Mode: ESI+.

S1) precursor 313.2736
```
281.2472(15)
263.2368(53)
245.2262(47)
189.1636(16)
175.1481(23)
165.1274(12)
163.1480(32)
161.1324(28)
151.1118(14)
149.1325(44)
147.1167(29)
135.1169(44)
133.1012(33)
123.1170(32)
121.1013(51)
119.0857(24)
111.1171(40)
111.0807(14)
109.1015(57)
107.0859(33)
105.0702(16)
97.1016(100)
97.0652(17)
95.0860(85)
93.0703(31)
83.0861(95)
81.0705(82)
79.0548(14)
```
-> The ion is C19H37O3+. Class: Fatty Acyls. tR 9.0 min.
Fragment ions: 281.2472 C18H33O2+ | 263.2368 C18H31O+ | 245.2262 C18H29+ | 165.1274 C11H17O+ | 163.1480 C12H19+ | 161.1324 C12H17+ | 151.1118 C10H15O+ | 149.1325 C11H17+ | 147.1167 C11H15+ | 135.1169 C10H15+ | 133.1012 C10H13+ | 123.1170 C9H15+ | 121.1013 C9H13+ | 119.0857 C9H11+ | 111.1171 C8H15+ | 111.0807 C7H11O+ | 109.1015 C8H13+ | 107.0859 C8H11+ | 105.0702 C8H9+ | 97.1016 C7H13+ | 97.0652 C6H9O+ | 95.0860 C7H11+ | 93.0703 C7H9+ | 83.0861 C6H11+ | 81.0705 C6H9+ | 79.0548 C6H7+

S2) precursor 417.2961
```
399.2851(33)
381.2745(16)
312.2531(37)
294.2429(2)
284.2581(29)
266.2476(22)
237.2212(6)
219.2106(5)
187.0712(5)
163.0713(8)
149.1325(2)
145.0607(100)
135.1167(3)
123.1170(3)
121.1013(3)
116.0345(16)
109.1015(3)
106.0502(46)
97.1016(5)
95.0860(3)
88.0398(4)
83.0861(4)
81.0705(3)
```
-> C21H41N2O6+; most likely C21H40N2O6 as [M+H]+. No structure assigned. Class: Carboxylic acids and derivatives. tR 9.0 min.
Chance of each structure for C21H40N2O6 [M+H]+: CCCCCCCCCCCCCC(O)CC(=O)NCC(=O)NC(CO)C(=O)O (in silico), p=15% | CC(C)CCCCCCCCCCC(O)CC(=O)NCC(=O)NC(CO)C(=O)O (in silico), p=6% | something else, p=79%
Fragment ions: 399.2851 C21H39N2O5+ | 381.2745 C21H37N2O4+ | 312.2531 C18H34NO3+ | 284.2581 C17H34NO2+ | 266.2476 C17H32NO+ | 237.2212 C16H29O+ | 219.2106 C16H27+ | 187.0712 C7H11N2O4+ | 163.0713 C5H11N2O4+ | 145.0607 C5H9N2O3+ | 116.0345 C4H6NO3+ | 106.0502 C3H8NO3+ | 97.1016 C7H13+ | 83.0861 C6H11+

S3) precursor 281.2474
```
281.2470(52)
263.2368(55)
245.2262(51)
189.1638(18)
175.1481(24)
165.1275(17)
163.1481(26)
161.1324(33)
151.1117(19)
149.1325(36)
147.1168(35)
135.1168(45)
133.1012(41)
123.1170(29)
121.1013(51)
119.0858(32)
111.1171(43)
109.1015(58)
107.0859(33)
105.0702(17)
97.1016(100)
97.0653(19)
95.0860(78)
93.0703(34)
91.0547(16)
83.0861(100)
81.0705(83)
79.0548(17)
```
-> The ion is C18H33O2+. Class: Fatty Acyls. tR 9.0 min.
Fragment ions: 281.2470 precursor | 263.2368 C18H31O+ | 245.2262 C18H29+ | 165.1275 C11H17O+ | 163.1481 C12H19+ | 151.1117 C10H15O+ | 149.1325 C11H17+ | 147.1168 C11H15+ | 135.1168 C10H15+ | 133.1012 C10H13+ | 123.1170 C9H15+ | 121.1013 C9H13+ | 119.0858 C9H11+ | 111.1171 C8H15+ | 109.1015 C8H13+ | 107.0859 C8H11+ | 105.0702 C8H9+ | 97.1016 C7H13+ | 97.0653 C6H9O+ | 95.0860 C7H11+ | 93.0703 C7H9+ | 91.0547 C7H7+ | 83.0861 C6H11+ | 81.0705 C6H9+ | 79.0548 C6H7+

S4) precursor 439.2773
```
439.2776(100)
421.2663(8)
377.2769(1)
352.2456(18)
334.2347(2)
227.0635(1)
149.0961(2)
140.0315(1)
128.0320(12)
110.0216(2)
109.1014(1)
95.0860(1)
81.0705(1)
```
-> C21H40N2NaO6+; most likely C21H40N2O6 as [M+Na]+. No structure assigned. Class: Carboxylic acids and derivatives. tR 9.0 min.
Chance of each structure for C21H40N2O6 [M+Na]+: CCCCCCCCCCCCCC(O)CC(=O)NCC(=O)NC(CO)C(=O)O (in silico), p=7% | CC(C)CCCCCCCCCCC(O)CC(=O)NCC(=O)NC(CO)C(=O)O (in silico), p=5% | something else, p=88%
Fragment ions: 439.2776 precursor | 421.2663 C21H38N2NaO5+ | 377.2769 C20H38N2NaO3+ | 352.2456 C18H35NNaO4+ | 334.2347 C18H33NNaO3+ | 227.0635 C7H12N2NaO5+ | 149.0961 C10H13O+ | 128.0320 C3H7NNaO3+ | 110.0216 C3H5NNaO2+ | 95.0860 C7H11+ | 81.0705 C6H9+

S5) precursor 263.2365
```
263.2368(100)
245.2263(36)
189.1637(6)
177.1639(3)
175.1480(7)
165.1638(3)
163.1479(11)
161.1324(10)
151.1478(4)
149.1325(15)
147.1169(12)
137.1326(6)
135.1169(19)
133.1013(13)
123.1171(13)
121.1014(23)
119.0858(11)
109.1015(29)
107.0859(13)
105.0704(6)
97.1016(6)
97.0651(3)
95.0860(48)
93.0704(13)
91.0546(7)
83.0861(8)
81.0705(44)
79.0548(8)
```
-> The ion is C18H31O+. Class: Fatty Acyls. Possibly an in-source product of S1. tR 9.0 min.
Fragment ions: 263.2368 precursor | 245.2263 C18H29+ | 189.1637 C14H21+ | 177.1639 C13H21+ | 175.1480 C13H19+ | 165.1638 C12H21+ | 163.1479 C12H19+ | 161.1324 C12H17+ | 151.1478 C11H19+ | 149.1325 C11H17+ | 147.1169 C11H15+ | 137.1326 C10H17+ | 135.1169 C10H15+ | 133.1013 C10H13+ | 123.1171 C9H15+ | 121.1014 C9H13+ | 119.0858 C9H11+ | 109.1015 C8H13+ | 107.0859 C8H11+ | 105.0704 C8H9+ | 97.1016 C7H13+ | 97.0651 C6H9O+ | 95.0860 C7H11+ | 93.0704 C7H9+ | 91.0546 C7H7+ | 83.0861 C6H11+ | 81.0705 C6H9+ | 79.0548 C6H7+

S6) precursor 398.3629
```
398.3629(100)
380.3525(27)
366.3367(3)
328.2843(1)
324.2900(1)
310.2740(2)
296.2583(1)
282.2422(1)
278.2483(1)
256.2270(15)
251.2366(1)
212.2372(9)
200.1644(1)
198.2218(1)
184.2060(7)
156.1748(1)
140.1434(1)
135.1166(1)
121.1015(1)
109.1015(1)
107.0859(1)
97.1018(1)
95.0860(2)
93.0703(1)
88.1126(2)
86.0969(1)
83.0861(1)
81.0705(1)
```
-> C24H48NO3+; most likely C24H47NO3 as [M+H]+. No structure assigned. tR 9.0 min.
Fragment ions: 398.3629 precursor | 380.3525 C24H46NO2+ | 366.3367 C23H44NO2+ | 310.2740 C19H36NO2+ | 296.2583 C18H34NO2+ | 256.2270 C15H30NO2+ | 212.2372 C14H30N+ | 184.2060 C12H26N+ | 140.1434 C9H18N+ | 95.0860 C7H11+ | 88.1126 C5H14N+ | 86.0969 C5H12N+ | 81.0705 C6H9+

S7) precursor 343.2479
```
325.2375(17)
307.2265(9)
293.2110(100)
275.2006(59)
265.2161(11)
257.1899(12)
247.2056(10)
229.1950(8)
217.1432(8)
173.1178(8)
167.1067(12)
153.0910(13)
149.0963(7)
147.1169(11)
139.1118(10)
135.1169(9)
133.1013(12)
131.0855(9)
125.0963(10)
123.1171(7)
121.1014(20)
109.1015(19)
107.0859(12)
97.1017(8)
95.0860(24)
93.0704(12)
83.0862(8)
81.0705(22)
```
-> C19H35O5+; most likely C19H34O5 as [M+H]+. No structure assigned. tR 9.0 min.
Chance of each structure for C19H34O5 [M+H]+: 13-Hydroxy-9-methoxy-10-oxo-11-octadecenoic acid, CCCCCC(O)C=CC(=O)C(CCCCCCCC(=O)O)OC, p=9% | something else, p=91%
Fragment ions: 325.2375 C19H33O4+ | 307.2265 C19H31O3+ | 293.2110 C18H29O3+ | 275.2006 C18H27O2+ | 265.2161 C17H29O2+ | 257.1899 C18H25O+ | 247.2056 C17H27O+ | 229.1950 C17H25+ | 217.1432 C11H21O4+ | 173.1178 C9H17O3+ | 167.1067 C10H15O2+ | 153.0910 C9H13O2+ | 149.0963 C10H13O+ | 147.1169 C11H15+ | 139.1118 C9H15O+ | 135.1169 C10H15+ | 133.1013 C10H13+ | 131.0855 C10H11+ | 125.0963 C8H13O+ | 123.1171 C9H15+ | 121.1014 C9H13+ | 109.1015 C8H13+ | 107.0859 C8H11+ | 97.1017 C7H13+ | 95.0860 C7H11+ | 93.0704 C7H9+ | 83.0862 C6H11+ | 81.0705 C6H9+

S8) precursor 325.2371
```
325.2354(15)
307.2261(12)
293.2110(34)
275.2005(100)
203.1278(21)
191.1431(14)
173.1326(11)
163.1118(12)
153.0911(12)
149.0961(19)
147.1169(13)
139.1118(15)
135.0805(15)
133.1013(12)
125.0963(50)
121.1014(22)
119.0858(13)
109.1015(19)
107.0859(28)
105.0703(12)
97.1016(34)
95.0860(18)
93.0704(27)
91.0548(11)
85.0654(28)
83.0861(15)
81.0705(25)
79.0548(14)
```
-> The ion is C19H33O4+. tR 9.0 min.
Fragment ions: 325.2354 precursor | 307.2261 C19H31O3+ | 293.2110 C18H29O3+ | 275.2005 C18H27O2+ | 203.1278 C10H19O4+ | 191.1431 C13H19O+ | 173.1326 C13H17+ | 163.1118 C11H15O+ | 153.0911 C9H13O2+ | 149.0961 C10H13O+ | 147.1169 C11H15+ | 139.1118 C9H15O+ | 135.0805 C9H11O+ | 133.1013 C10H13+ | 125.0963 C8H13O+ | 121.1014 C9H13+ | 119.0858 C9H11+ | 109.1015 C8H13+ | 107.0859 C8H11+ | 105.0703 C8H9+ | 97.1016 C7H13+ | 95.0860 C7H11+ | 93.0704 C7H9+ | 91.0548 C7H7+ | 85.0654 C5H9O+ | 83.0861 C6H11+ | 81.0705 C6H9+ | 79.0548 C6H7+

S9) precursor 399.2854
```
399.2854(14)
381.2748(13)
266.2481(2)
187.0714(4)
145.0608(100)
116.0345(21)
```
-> The ion is C21H39N2O5+. Class: Carboxylic acids and derivatives. tR 9.1 min.
Fragment ions: 399.2854 precursor | 381.2748 C21H37N2O4+ | 145.0608 C5H9N2O3+ | 116.0345 C4H6NO3+

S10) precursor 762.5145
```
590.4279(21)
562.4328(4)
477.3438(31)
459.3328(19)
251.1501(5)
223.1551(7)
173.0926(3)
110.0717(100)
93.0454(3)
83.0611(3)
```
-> No confident match or formula. tR 9.1 min.

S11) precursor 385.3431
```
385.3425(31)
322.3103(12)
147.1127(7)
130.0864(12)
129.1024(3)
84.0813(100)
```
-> C22H45N2O3+; most likely C22H44N2O3 as [M+H]+. No structure assigned. Class: Carboxylic acids and derivatives. tR 9.1 min.
Chance of each structure for C22H44N2O3 [M+H]+: 2-amino-6-(hexadecanoylamino)hexanoic acid, CCCCCCCCCCCCCCCC(=O)NCCCCC(N)C(=O)O, p=18% | Lys-C16:0, CCCCCCCCCCCCCCCC(=O)NC(CCCCN)C(=O)O, p=12% | something else, p=70%
Fragment ions: 385.3425 precursor | 322.3103 C21H40NO+ | 147.1127 C6H15N2O2+ | 130.0864 C6H12NO2+ | 84.0813 C5H10N+

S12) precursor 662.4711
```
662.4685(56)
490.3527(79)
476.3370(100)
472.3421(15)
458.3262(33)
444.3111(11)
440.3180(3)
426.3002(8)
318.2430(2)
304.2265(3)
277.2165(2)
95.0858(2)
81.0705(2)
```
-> Unassigned. tR 9.1 min.

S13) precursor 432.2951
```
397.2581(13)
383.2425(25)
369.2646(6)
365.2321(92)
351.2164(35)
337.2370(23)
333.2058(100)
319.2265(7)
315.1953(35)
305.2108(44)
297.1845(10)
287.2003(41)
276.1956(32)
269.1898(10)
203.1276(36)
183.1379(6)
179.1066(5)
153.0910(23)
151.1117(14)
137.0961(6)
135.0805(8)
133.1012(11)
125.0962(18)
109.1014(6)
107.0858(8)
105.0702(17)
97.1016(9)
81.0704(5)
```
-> C22H42NO7+; most likely C22H38O7 as [M+NH4]+. No structure assigned. tR 9.1 min.
Fragment ions: 397.2581 C22H37O6+ | 383.2425 C21H35O6+ | 369.2646 C21H37O5+ | 365.2321 C21H33O5+ | 351.2164 C20H31O5+ | 337.2370 C20H33O4+ | 333.2058 C20H29O4+ | 319.2265 C20H31O3+ | 315.1953 C20H27O3+ | 305.2108 C19H29O3+ | 287.2003 C19H27O2+ | 269.1898 C19H25O+ | 203.1276 C10H19O4+ | 183.1379 C11H19O2+ | 179.1066 C11H15O2+ | 153.0910 C9H13O2+ | 151.1117 C10H15O+ | 137.0961 C9H13O+ | 135.0805 C9H11O+ | 133.1012 C10H13+ | 125.0962 C8H13O+ | 109.1014 C8H13+ | 107.0858 C8H11+ | 105.0702 C8H9+ | 97.1016 C7H13+ | 81.0704 C6H9+

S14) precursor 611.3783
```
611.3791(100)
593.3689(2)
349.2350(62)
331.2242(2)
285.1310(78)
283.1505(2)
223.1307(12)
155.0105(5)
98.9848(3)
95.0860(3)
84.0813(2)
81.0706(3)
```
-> Unassigned. tR 9.1 min.

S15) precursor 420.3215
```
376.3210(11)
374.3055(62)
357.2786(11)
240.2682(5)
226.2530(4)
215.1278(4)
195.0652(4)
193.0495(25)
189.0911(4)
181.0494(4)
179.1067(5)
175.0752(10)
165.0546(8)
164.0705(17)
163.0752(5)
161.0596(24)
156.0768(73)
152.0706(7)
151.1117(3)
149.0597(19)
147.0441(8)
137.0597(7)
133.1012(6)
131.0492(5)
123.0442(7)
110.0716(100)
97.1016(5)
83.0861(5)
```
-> Unassigned. tR 9.1 min.

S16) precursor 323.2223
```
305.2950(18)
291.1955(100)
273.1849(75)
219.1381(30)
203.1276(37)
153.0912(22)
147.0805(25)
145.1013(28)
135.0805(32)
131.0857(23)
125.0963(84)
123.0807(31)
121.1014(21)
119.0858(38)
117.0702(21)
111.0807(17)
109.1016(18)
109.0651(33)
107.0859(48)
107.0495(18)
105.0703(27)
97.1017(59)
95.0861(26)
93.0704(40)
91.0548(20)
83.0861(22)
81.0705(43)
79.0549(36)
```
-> The ion is C19H31O4+. tR 9.2 min.
Fragment ions: 291.1955 C18H27O3+ | 273.1849 C18H25O2+ | 219.1381 C14H19O2+ | 203.1276 C10H19O4+ | 153.0912 C9H13O2+ | 147.0805 C10H11O+ | 145.1013 C11H13+ | 135.0805 C9H11O+ | 131.0857 C10H11+ | 125.0963 C8H13O+ | 123.0807 C8H11O+ | 121.1014 C9H13+ | 119.0858 C9H11+ | 117.0702 C9H9+ | 111.0807 C7H11O+ | 109.1016 C8H13+ | 109.0651 C7H9O+ | 107.0859 C8H11+ | 107.0495 C7H7O+ | 105.0703 C8H9+ | 97.1017 C7H13+ | 95.0861 C7H11+ | 93.0704 C7H9+ | 91.0548 C7H7+ | 83.0861 C6H11+ | 81.0705 C6H9+ | 79.0549 C6H7+

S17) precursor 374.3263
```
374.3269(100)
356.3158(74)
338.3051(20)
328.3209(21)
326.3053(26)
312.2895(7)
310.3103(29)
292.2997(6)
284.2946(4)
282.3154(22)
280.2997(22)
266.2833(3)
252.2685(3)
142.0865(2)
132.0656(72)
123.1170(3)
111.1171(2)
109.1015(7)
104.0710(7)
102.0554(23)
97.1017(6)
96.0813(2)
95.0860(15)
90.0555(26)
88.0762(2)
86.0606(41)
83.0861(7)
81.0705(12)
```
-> C21H44NO4+; most likely C21H43NO4 as [M+H]+. No structure assigned. Class: Carboxylic acids and derivatives. tR 9.2 min.
Chance of each structure for C21H43NO4 [M+H]+: CCCCCCCCCCCCCCCC(O)C(CO)NC(C)C(=O)O (in silico), p=20% | something else, p=80%
Fragment ions: 374.3269 precursor | 356.3158 C21H42NO3+ | 338.3051 C21H40NO2+ | 328.3209 C20H42NO2+ | 326.3053 C20H40NO2+ | 312.2895 C19H38NO2+ | 310.3103 C20H40NO+ | 292.2997 C20H38N+ | 284.2946 C18H38NO+ | 282.3154 C19H40N+ | 280.2997 C19H38N+ | 252.2685 C17H34N+ | 132.0656 C5H10NO3+ | 109.1015 C8H13+ | 104.0710 C4H10NO2+ | 102.0554 C4H8NO2+ | 97.1017 C7H13+ | 95.0860 C7H11+ | 90.0555 C3H8NO2+ | 86.0606 C4H8NO+ | 83.0861 C6H11+ | 81.0705 C6H9+

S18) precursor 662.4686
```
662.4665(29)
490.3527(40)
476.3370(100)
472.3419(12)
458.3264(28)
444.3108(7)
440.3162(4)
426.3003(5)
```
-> Unknown. tR 9.2 min.

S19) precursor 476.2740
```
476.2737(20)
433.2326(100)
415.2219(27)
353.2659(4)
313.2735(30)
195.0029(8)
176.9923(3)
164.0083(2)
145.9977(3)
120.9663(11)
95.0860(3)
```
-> [M+Na]+ of LPE 16:0, C21H44NO7P; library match, given at the level the spectrum supports. tR 9.2 min.
Fragment ions: 476.2737 precursor | 433.2326 C19H39NaO7P+ | 415.2219 C19H37NaO6P+ | 353.2659 C19H38NaO4+ | 313.2735 C19H37O3+ | 195.0029 C3H9NaO6P+ | 176.9923 C3H7NaO5P+ | 164.0083 C2H8NNaO4P+ | 145.9977 C2H6NNaO3P+ | 95.0860 C7H11+

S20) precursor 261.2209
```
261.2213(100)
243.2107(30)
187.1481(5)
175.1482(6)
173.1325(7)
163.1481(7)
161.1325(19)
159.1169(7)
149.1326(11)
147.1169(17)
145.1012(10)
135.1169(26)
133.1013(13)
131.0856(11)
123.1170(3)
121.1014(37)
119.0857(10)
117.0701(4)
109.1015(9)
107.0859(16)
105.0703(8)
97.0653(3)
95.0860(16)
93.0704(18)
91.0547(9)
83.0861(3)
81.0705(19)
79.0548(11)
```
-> The ion is C18H29O+. tR 9.2 min.
Fragment ions: 261.2213 precursor | 243.2107 C18H27+ | 187.1481 C14H19+ | 175.1482 C13H19+ | 173.1325 C13H17+ | 163.1481 C12H19+ | 161.1325 C12H17+ | 159.1169 C12H15+ | 149.1326 C11H17+ | 147.1169 C11H15+ | 145.1012 C11H13+ | 135.1169 C10H15+ | 133.1013 C10H13+ | 131.0856 C10H11+ | 123.1170 C9H15+ | 121.1014 C9H13+ | 119.0857 C9H11+ | 117.0701 C9H9+ | 109.1015 C8H13+ | 107.0859 C8H11+ | 105.0703 C8H9+ | 97.0653 C6H9O+ | 95.0860 C7H11+ | 93.0704 C7H9+ | 91.0547 C7H7+ | 83.0861 C6H11+ | 81.0705 C6H9+ | 79.0548 C6H7+

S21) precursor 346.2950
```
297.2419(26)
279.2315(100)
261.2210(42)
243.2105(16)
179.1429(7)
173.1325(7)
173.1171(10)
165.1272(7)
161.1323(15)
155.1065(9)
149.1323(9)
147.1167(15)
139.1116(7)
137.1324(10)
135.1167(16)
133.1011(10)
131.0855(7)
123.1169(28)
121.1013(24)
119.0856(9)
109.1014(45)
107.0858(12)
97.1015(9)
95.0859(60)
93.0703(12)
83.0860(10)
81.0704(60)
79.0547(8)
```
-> C19H40NO4+; most likely C19H36O4 as [M+NH4]+. No structure assigned. tR 9.2 min.
Fragment ions: 297.2419 C18H33O3+ | 279.2315 C18H31O2+ | 261.2210 C18H29O+ | 243.2105 C18H27+ | 179.1429 C12H19O+ | 173.1325 C13H17+ | 173.1171 C9H17O3+ | 165.1272 C11H17O+ | 161.1323 C12H17+ | 155.1065 C9H15O2+ | 149.1323 C11H17+ | 147.1167 C11H15+ | 139.1116 C9H15O+ | 137.1324 C10H17+ | 135.1167 C10H15+ | 133.1011 C10H13+ | 131.0855 C10H11+ | 123.1169 C9H15+ | 121.1013 C9H13+ | 119.0856 C9H11+ | 109.1014 C8H13+ | 107.0858 C8H11+ | 97.1015 C7H13+ | 95.0859 C7H11+ | 93.0703 C7H9+ | 83.0860 C6H11+ | 81.0704 C6H9+ | 79.0547 C6H7+

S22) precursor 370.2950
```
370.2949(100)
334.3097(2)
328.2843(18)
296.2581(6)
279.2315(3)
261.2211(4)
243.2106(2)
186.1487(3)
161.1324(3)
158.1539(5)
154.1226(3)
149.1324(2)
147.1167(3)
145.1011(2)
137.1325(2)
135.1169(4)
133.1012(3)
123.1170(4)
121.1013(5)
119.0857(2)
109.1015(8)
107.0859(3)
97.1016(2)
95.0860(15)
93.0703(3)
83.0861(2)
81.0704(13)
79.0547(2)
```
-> The ion is C21H40NO4+. tR 9.2 min.
Fragment ions: 370.2949 precursor | 328.2843 C19H38NO3+ | 296.2581 C18H34NO2+ | 279.2315 C18H31O2+ | 261.2211 C18H29O+ | 243.2106 C18H27+ | 186.1487 C10H20NO2+ | 161.1324 C12H17+ | 158.1539 C9H20NO+ | 154.1226 C9H16NO+ | 149.1324 C11H17+ | 147.1167 C11H15+ | 145.1011 C11H13+ | 137.1325 C10H17+ | 135.1169 C10H15+ | 133.1012 C10H13+ | 123.1170 C9H15+ | 121.1013 C9H13+ | 119.0857 C9H11+ | 109.1015 C8H13+ | 107.0859 C8H11+ | 97.1016 C7H13+ | 95.0860 C7H11+ | 93.0703 C7H9+ | 83.0861 C6H11+ | 81.0704 C6H9+ | 79.0547 C6H7+

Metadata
Organism or sample type: Mus musculus
Instrument: Q Exactive
Study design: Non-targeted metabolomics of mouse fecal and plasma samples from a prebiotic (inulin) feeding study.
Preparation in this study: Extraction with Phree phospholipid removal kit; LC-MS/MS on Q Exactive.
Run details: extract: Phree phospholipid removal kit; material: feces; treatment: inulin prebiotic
Data set: Plasma and Fecal Samples
